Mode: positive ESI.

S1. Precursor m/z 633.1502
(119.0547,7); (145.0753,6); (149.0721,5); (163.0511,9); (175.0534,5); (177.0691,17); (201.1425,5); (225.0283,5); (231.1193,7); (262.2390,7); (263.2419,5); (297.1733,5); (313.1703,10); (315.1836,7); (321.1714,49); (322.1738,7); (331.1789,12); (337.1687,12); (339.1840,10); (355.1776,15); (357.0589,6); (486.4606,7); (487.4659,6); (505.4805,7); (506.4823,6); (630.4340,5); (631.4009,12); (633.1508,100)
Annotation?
Formula C25H22F2N8O10 ([M+H]+), rings plus double bonds: 18. No structure assigned. It comes off at 8.5 min.
Fragment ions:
- 145.0753 C9H9N2+
- 149.0721 C5H10FN2O2+
- 633.1508 C25H23F2N8O10+ (precursor)

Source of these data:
Species: Sarcophyton trocheliophorum
Instrument: maXis
Sample: latitude and longitude as deposited: 7.27 N, 134.53 E; setting: Short Drop-Off; method: C18 reverse phase, ESI positive, maXis; material: soft coral crude extract; extract: dichloromethane-methanol (1:1)
Data set: Sarcophyton coral samples from Palau
